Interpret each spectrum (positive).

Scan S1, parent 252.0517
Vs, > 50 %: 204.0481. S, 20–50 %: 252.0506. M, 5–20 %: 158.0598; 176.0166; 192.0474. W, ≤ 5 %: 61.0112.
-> Tentative composition C12H14NOS2+. Estimated probability 0.67. RT 245 s.
Annotated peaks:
  61.0112 = C2H5S+
  158.0598 = C10H8NO+ (C2H6S2 lost)
  176.0166 = C9H6NOS+ (C3H8S lost)
  192.0474 = C10H10NOS+ (C2H4S lost)
  204.0481 = C11H10NOS+ (CH4S lost)
  252.0506 = C12H14NOS2+ precursor

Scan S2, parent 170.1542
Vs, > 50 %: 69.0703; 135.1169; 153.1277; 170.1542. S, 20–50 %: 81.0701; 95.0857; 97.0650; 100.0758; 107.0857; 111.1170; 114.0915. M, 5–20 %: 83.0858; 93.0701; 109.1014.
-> The ion is C10H20NO+. Estimated probability 1.00. RT 246 s.
Annotated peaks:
  69.0703 = C5H9+
  81.0701 = C6H9+ (C4H11NO lost)
  83.0858 = C6H11+ (C4H9NO lost)
  93.0701 = C7H9+ (C3H11NO lost)
  95.0857 = C7H11+ (C3H9NO lost)
  97.0650 = C6H9O+ (C4H11N lost)
  100.0758 = C5H10NO+ (C5H10 lost)
  107.0857 = C8H11+ (C2H9NO lost)
  109.1014 = C8H13+ (C2H7NO lost)
  111.1170 = C8H15+ (C2H5NO lost)
  114.0915 = C6H12NO+ (C4H8 lost)
  135.1169 = C10H15+ (H2O + NH3 lost)
  153.1277 = C10H17O+ (NH3 lost)
  170.1542 = C10H20NO+ precursor

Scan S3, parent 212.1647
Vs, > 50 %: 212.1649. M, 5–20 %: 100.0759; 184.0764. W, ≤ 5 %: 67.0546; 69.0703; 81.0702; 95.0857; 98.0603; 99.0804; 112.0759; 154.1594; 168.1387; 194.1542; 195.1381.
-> The ion is C12H22NO2+. Estimated probability 0.97. RT 246 s.
Annotated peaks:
  67.0546 = C5H7+
  69.0703 = C5H9+
  81.0702 = C6H9+
  95.0857 = C7H11+
  98.0603 = C5H8NO+
  99.0804 = C6H11O+
  100.0759 = C5H10NO+
  112.0759 = C6H10NO+
  154.1594 = C10H20N+ (C2H2O2 lost)
  168.1387 = C10H18NO+ (C2H4O lost)
  194.1542 = C12H20NO+ (H2O lost)
  195.1381 = C12H19O2+ (NH3 lost)
  212.1649 = C12H22NO2+ precursor

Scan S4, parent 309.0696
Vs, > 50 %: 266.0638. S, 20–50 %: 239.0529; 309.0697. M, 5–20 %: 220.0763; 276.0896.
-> The ion is C17H13N2O2S+. Estimated probability 0.94. RT 246 s.
Annotated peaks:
  220.0763 = C15H10NO+ (C2H3NOS lost)
  239.0529 = C15H11OS+ (C2H2N2O lost)
  266.0638 = C16H12NOS+ (HNCO lost)
  309.0697 = C17H13N2O2S+ precursor

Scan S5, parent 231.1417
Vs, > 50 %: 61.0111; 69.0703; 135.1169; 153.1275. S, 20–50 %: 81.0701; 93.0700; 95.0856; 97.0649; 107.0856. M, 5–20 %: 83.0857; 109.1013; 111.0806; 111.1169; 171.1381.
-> The ion is C12H23O2S+. Estimated probability 0.99. RT 248 s.
Annotated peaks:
  61.0111 = C2H5S+
  69.0703 = C5H9+
  81.0701 = C6H9+
  83.0857 = C6H11+
  93.0700 = C7H9+
  95.0856 = C7H11+
  97.0649 = C6H9O+
  107.0856 = C8H11+
  109.1013 = C8H13+
  111.0806 = C7H11O+
  111.1169 = C8H15+
  135.1169 = C10H15+ (C2H8O2S lost)
  153.1275 = C10H17O+ (C2H6OS lost)
  171.1381 = C10H19O2+ (C2H4S lost)

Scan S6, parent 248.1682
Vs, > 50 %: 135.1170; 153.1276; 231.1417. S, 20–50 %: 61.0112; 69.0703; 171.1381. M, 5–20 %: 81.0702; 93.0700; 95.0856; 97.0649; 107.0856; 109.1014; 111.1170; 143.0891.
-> The ion is C12H26NO2S+. Estimated probability 0.98. RT 250 s.
Annotated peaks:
  61.0112 = C2H5S+
  69.0703 = C5H9+
  81.0702 = C6H9+
  93.0700 = C7H9+
  95.0856 = C7H11+
  97.0649 = C6H9O+
  107.0856 = C8H11+
  109.1014 = C8H13+
  111.1170 = C8H15+
  135.1170 = C10H15+
  143.0891 = C8H15S+
  153.1276 = C10H17O+ (C2H9NOS lost)
  171.1381 = C10H19O2+ (C2H7NS lost)
  231.1417 = C12H23O2S+ (NH3 lost)

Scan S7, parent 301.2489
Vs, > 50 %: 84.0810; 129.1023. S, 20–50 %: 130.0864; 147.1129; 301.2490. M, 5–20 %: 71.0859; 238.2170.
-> Neutral formula C16H32N2O3 ([M+H]+); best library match Lys-C10:0, SMILES CCCCCCCCCC(=O)NC(CCCCN)C(=O)O. Alternative with the same formula: C10:0 N-Acyl Lysine (CCCCCCCCCC(=O)NCCCCC(N)C(=O)O). RT 250 s.
Annotated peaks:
  71.0859 = C5H11+
  84.0810 = C5H10N+
  129.1023 = C6H13N2O+
  130.0864 = C6H12NO2+
  147.1129 = C6H15N2O2+
  238.2170 = C15H28NO+ (CH5NO2 lost)
  301.2490 = C16H33N2O3+ precursor

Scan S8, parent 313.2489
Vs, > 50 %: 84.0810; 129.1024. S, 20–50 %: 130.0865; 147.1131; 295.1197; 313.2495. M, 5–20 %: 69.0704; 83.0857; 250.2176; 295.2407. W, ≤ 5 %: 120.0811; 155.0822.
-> The ion is C17H33N2O3+. Likely class: Carboxylic acids and derivatives. Estimated probability 0.99. RT 251 s.
Annotated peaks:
  69.0704 = C5H9+
  83.0857 = C6H11+
  84.0810 = C5H10N+
  120.0811 = C8H10N+
  129.1024 = C6H13N2O+
  130.0865 = C6H12NO2+
  147.1131 = C6H15N2O2+
  155.0822 = C7H11N2O2+
  250.2176 = C16H28NO+ (CH5NO2 lost)
  313.2495 = C17H33N2O3+ precursor

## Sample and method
Source given for the study: Bacteria
MS platform: Q Exactive
Sample metadata: strain: JB182; treatment: iron added
Dataset: Cheese culture extracts 20190516
